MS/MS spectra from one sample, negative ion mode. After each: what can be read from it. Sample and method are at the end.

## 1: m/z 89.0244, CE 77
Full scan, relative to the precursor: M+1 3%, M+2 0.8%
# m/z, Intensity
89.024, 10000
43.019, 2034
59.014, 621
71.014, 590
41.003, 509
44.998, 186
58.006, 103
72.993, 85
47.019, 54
The ion is C3H5O3-. Possibly formed in the source. (p = 1.00). RT = 3.0 min.
Peaks: 89.024 C3H5O3- precursor | 72.993 C2HO3- (CH4 lost) | 71.014 C3H3O2- (H2O lost) | 59.014 C2H3O2- (CH2O lost) | 44.998 CHO2- (C2H4O lost) | 43.019 C2H3O- (CH2O2 lost) | 41.003 C2HO- (CH4O2 lost)

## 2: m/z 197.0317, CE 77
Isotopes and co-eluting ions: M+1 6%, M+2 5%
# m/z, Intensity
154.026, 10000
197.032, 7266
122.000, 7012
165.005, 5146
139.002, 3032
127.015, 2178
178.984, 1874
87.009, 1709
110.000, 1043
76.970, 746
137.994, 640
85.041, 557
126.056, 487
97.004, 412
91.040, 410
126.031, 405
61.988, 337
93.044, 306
Likely formula C6H6N4O4 ([M-H]-, ion C6H5N4O4-). (p = 0.79). RT = 3.1 min.
Peaks: 197.032 C6H5N4O4- precursor | 154.026 C5H4N3O3- (HNCO lost) | 139.002 C4HN3O3-• | 137.994 C4N3O3- (C2H5NO lost) | 127.015 C4H3N2O3- (C2H2N2O lost) | 126.031 C4H4N3O2- (C2HNO2 lost) | 122.000 C4N3O2- (C2H5NO2 lost) | 110.000 C3N3O2- (C3H5NO2 lost) | 97.004 C3HN2O2- | 87.009 C3H3O3- | 85.041 C3H5N2O-

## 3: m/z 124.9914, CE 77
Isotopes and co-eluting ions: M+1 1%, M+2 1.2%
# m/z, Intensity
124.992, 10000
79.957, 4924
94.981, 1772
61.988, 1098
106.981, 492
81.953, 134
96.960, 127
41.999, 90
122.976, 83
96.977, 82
The ion is C2H5O4S-. Class: Organic sulfonic acids and derivatives. (p = 1.00). RT = 3.1 min.
Peaks: 124.992 C2H5O4S- precursor | 106.981 C2H3O3S- (H2O lost) | 94.981 CH3O3S- (CH2O lost)

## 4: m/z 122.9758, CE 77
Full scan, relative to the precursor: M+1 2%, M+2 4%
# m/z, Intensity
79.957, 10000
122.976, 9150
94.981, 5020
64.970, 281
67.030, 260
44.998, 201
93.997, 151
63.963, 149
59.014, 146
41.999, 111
Likely formula C2H4O4S ([M-H]-, ion C2H3O4S-). Class: Organic sulfonic acids and derivatives. (p = 1.00). RT = 3.1 min.
Peaks: 122.976 C2H3O4S- precursor | 94.981 CH3O3S- (CO lost)
Structure candidates for C2H4O4S [M-H]-, most likely first: Sulfoacetaldehyde, O=CCS(=O)(=O)O, p=0.48 | oxirane-2-sulfonic acid, O=S(=O)(O)C1CO1, p=0.04 | not listed, p=0.48

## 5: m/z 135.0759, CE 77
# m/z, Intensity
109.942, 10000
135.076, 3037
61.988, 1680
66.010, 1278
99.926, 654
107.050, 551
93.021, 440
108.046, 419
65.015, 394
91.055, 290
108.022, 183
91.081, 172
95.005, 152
No annotation. RT = 3.1 min

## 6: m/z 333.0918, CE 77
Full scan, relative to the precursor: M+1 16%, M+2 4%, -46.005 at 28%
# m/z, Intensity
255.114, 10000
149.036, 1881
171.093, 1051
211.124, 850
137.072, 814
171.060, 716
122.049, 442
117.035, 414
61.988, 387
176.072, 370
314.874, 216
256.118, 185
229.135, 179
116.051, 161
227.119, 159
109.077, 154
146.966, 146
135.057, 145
The ion is C16H17N2O4S-. (p = 0.99). RT = 3.1 min.
Peaks: 255.114 C15H15N2O2- (CH2O2S lost) | 211.124 C14H15N2- | 171.093 C11H11N2- | 171.060 C7H11N2OS- | 149.036 C7H5N2O2- | 137.072 C7H9N2O- | 117.035 C8H5O-

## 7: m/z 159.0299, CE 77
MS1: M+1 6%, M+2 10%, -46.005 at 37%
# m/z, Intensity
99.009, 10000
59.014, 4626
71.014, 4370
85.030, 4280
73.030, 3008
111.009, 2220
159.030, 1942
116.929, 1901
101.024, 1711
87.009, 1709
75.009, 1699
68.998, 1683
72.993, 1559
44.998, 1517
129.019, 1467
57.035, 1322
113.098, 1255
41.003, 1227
The ion is C6H7O5-. (p = 1.00). RT = 3.1 min.
Peaks: 159.030 C6H7O5- precursor | 129.019 C5H5O4- (CH2O lost) | 111.009 C5H3O3- (CH4O2 lost) | 101.024 C4H5O3- (C2H2O2 lost) | 99.009 C4H3O3- (C2H4O2 lost) | 87.009 C3H3O3- (C3H4O2 lost) | 85.030 C4H5O2- (C2H2O3 lost) | 75.009 C2H3O3- (C4H4O2 lost) | 73.030 C3H5O2- (C3H2O3 lost) | 72.993 C2HO3- (C4H6O2 lost) | 71.014 C3H3O2- (C3H4O3 lost) | 68.998 C3HO2- (C3H6O3 lost) | 59.014 C2H3O2- | 57.035 C3H5O- | 44.998 CHO2- | 41.003 C2HO-

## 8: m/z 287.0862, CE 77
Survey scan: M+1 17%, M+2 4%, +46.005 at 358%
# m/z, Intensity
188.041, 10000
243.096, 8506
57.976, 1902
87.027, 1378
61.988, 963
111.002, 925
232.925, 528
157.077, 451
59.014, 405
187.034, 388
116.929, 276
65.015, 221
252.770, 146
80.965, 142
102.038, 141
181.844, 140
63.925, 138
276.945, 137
Likely formula C15H16N2O2S ([M-H]-, ion C15H15N2O2S-). (p = 0.96). RT = 3.1 min.
Peaks: 243.096 C14H15N2S- (CO2 lost) | 188.041 C10H8N2S-• | 157.077 C10H9N2- | 111.002 C4H3N2S- | 87.027 C4H7S- | 59.014 C2H3O2- | 57.976 CNS-

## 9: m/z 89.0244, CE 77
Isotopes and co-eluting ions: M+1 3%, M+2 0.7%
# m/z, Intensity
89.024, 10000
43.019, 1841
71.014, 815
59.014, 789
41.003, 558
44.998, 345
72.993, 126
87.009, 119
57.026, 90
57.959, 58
The ion is C3H5O3-. Possibly formed in the source. (p = 1.00). RT = 3.1 min.
Peaks: 89.024 C3H5O3- precursor | 72.993 C2HO3- (CH4 lost) | 71.014 C3H3O2- (H2O lost) | 59.014 C2H3O2- (CH2O lost) | 44.998 CHO2- (C2H4O lost) | 43.019 C2H3O- (CH2O2 lost) | 41.003 C2HO- (CH4O2 lost)

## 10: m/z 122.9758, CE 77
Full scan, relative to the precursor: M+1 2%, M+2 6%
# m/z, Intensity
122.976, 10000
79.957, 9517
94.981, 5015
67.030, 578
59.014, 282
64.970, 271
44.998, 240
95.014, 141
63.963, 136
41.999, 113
Likely formula C2H4O4S ([M-H]-, ion C2H3O4S-). Class: Organic sulfonic acids and derivatives. (p = 0.99). RT = 3.1 min.
Peaks: 122.976 C2H3O4S- precursor | 94.981 CH3O3S- (CO lost)
Structure candidates for C2H4O4S [M-H]-, most likely first: Sulfoacetaldehyde, O=CCS(=O)(=O)O, p=0.48 | oxirane-2-sulfonic acid, O=S(=O)(O)C1CO1, p=0.04 | not listed, p=0.48

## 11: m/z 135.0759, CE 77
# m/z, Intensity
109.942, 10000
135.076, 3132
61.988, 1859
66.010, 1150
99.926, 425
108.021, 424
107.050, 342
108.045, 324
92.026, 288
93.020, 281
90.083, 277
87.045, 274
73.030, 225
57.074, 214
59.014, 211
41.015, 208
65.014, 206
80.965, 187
Unknown. RT = 3.2 min

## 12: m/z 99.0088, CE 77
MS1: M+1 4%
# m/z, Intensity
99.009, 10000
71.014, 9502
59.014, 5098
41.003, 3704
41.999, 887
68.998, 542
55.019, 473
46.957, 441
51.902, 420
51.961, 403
The ion is C4H3O3-. (p = 1.00). RT = 3.2 min.
Peaks: 99.009 C4H3O3- precursor | 71.014 C3H3O2- (CO lost) | 68.998 C3HO2- (CH2O lost) | 55.019 C3H3O- (CO2 lost) | 41.003 C2HO- (C2H2O2 lost)

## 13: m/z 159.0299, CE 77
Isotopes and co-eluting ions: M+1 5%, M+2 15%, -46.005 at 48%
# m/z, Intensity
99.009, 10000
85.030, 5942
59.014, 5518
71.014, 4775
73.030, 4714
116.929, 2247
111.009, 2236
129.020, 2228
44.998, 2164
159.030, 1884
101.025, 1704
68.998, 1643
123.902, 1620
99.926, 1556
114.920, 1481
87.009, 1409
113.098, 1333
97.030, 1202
Level 3: related to the [M-H]- ion of Dehydroascorbic acid, O=C1OC(C(O)CO)C(=O)C1=O, with +H2 -O (-13.9793 Da). Formula C6H8O5, [M-H]-. The formula is firmer than the structure. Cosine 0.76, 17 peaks. RT = 3.2 min.
Peaks: 159.030 C6H7O5- precursor | 129.020 C5H5O4- (CH2O lost) | 111.009 C5H3O3- (CH4O2 lost) | 101.025 C4H5O3- (C2H2O2 lost) | 99.009 C4H3O3- (C2H4O2 lost) | 97.030 C5H5O2- (CH2O3 lost) | 87.009 C3H3O3- (C3H4O2 lost) | 85.030 C4H5O2- (C2H2O3 lost) | 73.030 C3H5O2- (C3H2O3 lost) | 71.014 C3H3O2- (C3H4O3 lost) | 68.998 C3HO2- (C3H6O3 lost) | 59.014 C2H3O2-

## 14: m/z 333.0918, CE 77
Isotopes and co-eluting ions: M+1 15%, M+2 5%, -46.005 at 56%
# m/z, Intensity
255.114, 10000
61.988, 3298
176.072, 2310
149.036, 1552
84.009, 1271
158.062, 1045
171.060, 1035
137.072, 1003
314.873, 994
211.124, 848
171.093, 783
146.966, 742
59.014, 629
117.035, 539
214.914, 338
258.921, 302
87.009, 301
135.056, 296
The ion is C16H17N2O4S-. (p = 1.00). RT = 3.2 min.
Peaks: 255.114 C15H15N2O2- (CH2O2S lost) | 211.124 C14H15N2- | 176.072 C10H10NO2- | 171.093 C11H11N2- | 171.060 C7H11N2OS- | 158.062 C10H8NO- | 149.036 C7H5N2O2- | 137.072 C7H9N2O- | 117.035 C8H5O- | 84.009 C3H2NO2- | 59.014 C2H3O2-

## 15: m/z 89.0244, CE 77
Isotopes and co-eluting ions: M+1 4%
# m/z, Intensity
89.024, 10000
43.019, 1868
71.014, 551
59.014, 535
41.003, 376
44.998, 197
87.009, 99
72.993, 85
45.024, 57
Tentative: Lactic acid (C3H6O3, [M-H]-), C(=O)(O)C(C)O, or a close isomer. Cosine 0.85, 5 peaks. RT = 3.2 min.
Peaks: 89.024 C3H5O3- precursor | 71.014 C3H3O2- (H2O lost) | 44.998 CHO2- (C2H4O lost) | 43.019 C2H3O- (CH2O2 lost) | 41.003 C2HO- (CH4O2 lost)

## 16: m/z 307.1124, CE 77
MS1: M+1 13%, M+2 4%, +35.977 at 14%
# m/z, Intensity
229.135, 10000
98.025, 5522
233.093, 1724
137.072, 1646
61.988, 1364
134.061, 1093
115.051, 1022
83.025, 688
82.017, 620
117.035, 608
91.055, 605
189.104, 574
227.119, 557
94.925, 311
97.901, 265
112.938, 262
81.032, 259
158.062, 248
The ion is C15H19N2O3S-. Class: Carboxylic acids and derivatives. (p = 0.93). RT = 3.2 min.
Peaks: 233.093 C12H13N2O3- (C3H6S lost) | 229.135 C14H17N2O- (CH2O2S lost) | 227.119 C14H15N2O- (CH4O2S lost) | 189.104 C11H13N2O- | 137.072 C7H9N2O- | 134.061 C8H8NO- | 117.035 C8H5O- | 115.051 C4H7N2O2- | 98.025 C4H4NO2- | 91.055 C7H7- | 83.025 C3H3N2O-

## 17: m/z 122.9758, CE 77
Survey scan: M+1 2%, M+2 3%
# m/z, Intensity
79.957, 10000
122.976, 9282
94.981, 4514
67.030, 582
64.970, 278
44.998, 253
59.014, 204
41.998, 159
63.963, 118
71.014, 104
Likely formula C2H4O4S ([M-H]-, ion C2H3O4S-). Class: Organic sulfonic acids and derivatives. (p = 1.00). RT = 3.2 min.
Peaks: 122.976 C2H3O4S- precursor | 94.981 CH3O3S- (CO lost)
Structure candidates for C2H4O4S [M-H]-, most likely first: Sulfoacetaldehyde, O=CCS(=O)(=O)O, p=0.48 | oxirane-2-sulfonic acid, O=S(=O)(O)C1CO1, p=0.04 | not listed, p=0.48

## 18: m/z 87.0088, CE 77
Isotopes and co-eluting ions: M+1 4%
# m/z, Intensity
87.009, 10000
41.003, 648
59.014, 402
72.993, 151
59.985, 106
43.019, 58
The ion is C3H3O3-. (p = 1.00). RT = 3.2 min.
Peaks: 87.009 C3H3O3- precursor | 72.993 C2HO3- (CH2 lost) | 59.014 C2H3O2- (CO lost) | 43.019 C2H3O- (CO2 lost) | 41.003 C2HO- (CH2O2 lost)

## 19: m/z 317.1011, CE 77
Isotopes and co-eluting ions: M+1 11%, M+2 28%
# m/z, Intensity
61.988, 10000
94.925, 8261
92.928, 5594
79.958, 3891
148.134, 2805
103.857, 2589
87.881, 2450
No annotation. RT = 3.2 min

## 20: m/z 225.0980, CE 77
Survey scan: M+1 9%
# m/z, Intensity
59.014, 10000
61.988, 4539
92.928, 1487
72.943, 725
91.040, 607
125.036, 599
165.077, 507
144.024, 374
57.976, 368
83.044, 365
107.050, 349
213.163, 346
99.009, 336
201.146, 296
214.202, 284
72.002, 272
The ion is C8H17O7-. (p = 1.00). RT = 3.3 min.
Peaks: 165.077 C6H13O5- (C2H4O2 lost) | 91.040 C3H7O3- | 59.014 C2H3O2-

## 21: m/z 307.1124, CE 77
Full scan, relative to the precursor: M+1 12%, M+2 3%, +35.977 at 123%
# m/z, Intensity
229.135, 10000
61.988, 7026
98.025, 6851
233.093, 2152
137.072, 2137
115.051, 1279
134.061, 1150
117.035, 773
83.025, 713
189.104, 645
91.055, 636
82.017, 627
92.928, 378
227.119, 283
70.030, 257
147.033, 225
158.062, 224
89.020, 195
The ion is C15H19N2O3S-. Class: Carboxylic acids and derivatives. (p = 0.93). RT = 3.3 min.
Peaks: 233.093 C12H13N2O3- (C3H6S lost) | 229.135 C14H17N2O- (CH2O2S lost) | 189.104 C11H13N2O- | 137.072 C7H9N2O- | 134.061 C8H8NO- | 117.035 C8H5O- | 115.051 C4H7N2O2- | 98.025 C4H4NO2- | 91.055 C7H7- | 83.025 C3H3N2O-

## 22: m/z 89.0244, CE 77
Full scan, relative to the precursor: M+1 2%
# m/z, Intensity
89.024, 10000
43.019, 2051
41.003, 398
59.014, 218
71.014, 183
The ion is C3H5O3-. Possibly formed in the source. (p = 1.00). RT = 3.3 min.
Peaks: 89.024 C3H5O3- precursor | 71.014 C3H3O2- (H2O lost) | 59.014 C2H3O2- (CH2O lost) | 43.019 C2H3O- (CH2O2 lost) | 41.003 C2HO- (CH4O2 lost)

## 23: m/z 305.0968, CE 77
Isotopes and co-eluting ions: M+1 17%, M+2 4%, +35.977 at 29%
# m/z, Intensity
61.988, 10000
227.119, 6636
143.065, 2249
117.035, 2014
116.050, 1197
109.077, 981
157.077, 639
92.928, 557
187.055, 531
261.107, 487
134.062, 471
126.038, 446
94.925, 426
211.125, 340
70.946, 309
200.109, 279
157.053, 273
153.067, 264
The ion is C15H17N2O3S-. (p = 0.95). RT = 3.3 min.
Peaks: 261.107 C14H17N2OS- (CO2 lost) | 227.119 C14H15N2O- (CH2O2S lost) | 187.055 C7H11N2O2S- | 157.077 C10H9N2- | 143.065 C6H11N2S- | 134.062 C8H8NO- | 126.038 C6H8NS- | 117.035 C8H5O- | 116.050 C8H6N- | 109.077 C6H9N2-

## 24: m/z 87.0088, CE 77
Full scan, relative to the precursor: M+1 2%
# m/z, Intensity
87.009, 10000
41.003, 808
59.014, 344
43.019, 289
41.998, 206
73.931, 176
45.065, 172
The ion is C3H3O3-. (p = 1.00). RT = 3.3 min.
Peaks: 87.009 C3H3O3- precursor | 59.014 C2H3O2- (CO lost) | 43.019 C2H3O- (CO2 lost) | 41.003 C2HO- (CH2O2 lost)

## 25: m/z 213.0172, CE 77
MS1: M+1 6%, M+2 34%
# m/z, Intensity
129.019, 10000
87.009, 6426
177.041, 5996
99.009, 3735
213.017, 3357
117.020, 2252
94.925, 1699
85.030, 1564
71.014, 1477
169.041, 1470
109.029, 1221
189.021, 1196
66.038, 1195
The ion is C6H10ClO6-. (p = 1.00). RT = 3.3 min.
Peaks: 213.017 C6H10ClO6- precursor | 177.041 C6H9O6- (HCl lost) | 129.019 C5H5O4- (CH5ClO2 lost) | 117.020 C4H5O4- (C2H5ClO2 lost) | 99.009 C4H3O3- | 87.009 C3H3O3- | 85.030 C4H5O2- | 71.014 C3H3O2-
Structure candidates, most likely first: 2-hydroxy-2-[(1R,2R)-1,2,3-trihydroxypropyl]propanedial, O=CC(O)(C=O)C(O)C(O)CO as [M+Cl]-, p=0.13 | Glucosone, O=CC(=O)C(O)C(O)C(O)CO as [M+Cl]-, p=0.06 | 2,3,4-trihydroxy-5-(hydroxymethyl)oxolane-2-carbaldehyde, O=CC1(O)OC(CO)C(O)C1O as [M+Cl]-, p=0.04 | 4-chloro-2,3,4,5,6-pentahydroxyhexanal, O=CC(O)C(O)C(O)(Cl)C(O)CO as [M-H]-, p=0.04 | not listed, p=0.73

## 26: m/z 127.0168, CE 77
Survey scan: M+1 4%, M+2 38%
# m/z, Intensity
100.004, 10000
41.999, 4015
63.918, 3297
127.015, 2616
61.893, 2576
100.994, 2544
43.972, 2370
Not annotated. RT = 3.3 min

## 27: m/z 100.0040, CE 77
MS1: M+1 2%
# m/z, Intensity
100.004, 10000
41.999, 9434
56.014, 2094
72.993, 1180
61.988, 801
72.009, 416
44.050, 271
The ion is C3H2NO3-. (p = 1.00). RT = 3.4 min.
Peaks: 100.004 C3H2NO3- precursor | 72.993 C2HO3- (HCN lost) | 72.009 C2H2NO2- (CO lost) | 56.014 C2H2NO- (CO2 lost) | 41.999 CNO- (C2H2O2 lost)

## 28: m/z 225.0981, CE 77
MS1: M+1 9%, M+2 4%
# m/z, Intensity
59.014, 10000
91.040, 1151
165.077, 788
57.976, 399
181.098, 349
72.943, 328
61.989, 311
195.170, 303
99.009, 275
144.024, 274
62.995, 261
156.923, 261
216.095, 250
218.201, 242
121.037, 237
The ion is C8H17O7-. (p = 1.00). RT = 3.4 min.
Peaks: 165.077 C6H13O5- (C2H4O2 lost) | 91.040 C3H7O3- | 59.014 C2H3O2-
Structure candidates for C6H14O5 [M+CH3COO]-, most likely first: Diglycerol, OCC(O)COCC(O)CO, p=0.35 | 2-(2,3-dihydroxypropoxy)propane-1,3-diol, OCC(O)COC(CO)CO, p=0.05 | 2-(1,3-dihydroxypropan-2-yloxy)propane-1,3-diol, OCC(CO)OC(CO)CO, p=0.03 | not listed, p=0.57

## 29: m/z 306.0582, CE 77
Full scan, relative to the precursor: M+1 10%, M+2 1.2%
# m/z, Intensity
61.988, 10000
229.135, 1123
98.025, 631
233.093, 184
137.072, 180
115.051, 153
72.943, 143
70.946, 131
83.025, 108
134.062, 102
The ion is best explained as C9H12N3O9-. RT = 3.4 min.
Peaks: 98.025 C4H4NO2-

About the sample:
Organism: Mus musculus
Mass spectrometer: Thermo orbitrap exploris 240
Material: differentiated brown adipocytes
Treatment: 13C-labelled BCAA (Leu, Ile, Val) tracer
Time: 6 h
Genotype: MBC knockout
Sample metadata: Cell; chromatography: HILIC; ACQUITY UPLC BEH Amide (100 × 2.1mm, 1.7um)
Data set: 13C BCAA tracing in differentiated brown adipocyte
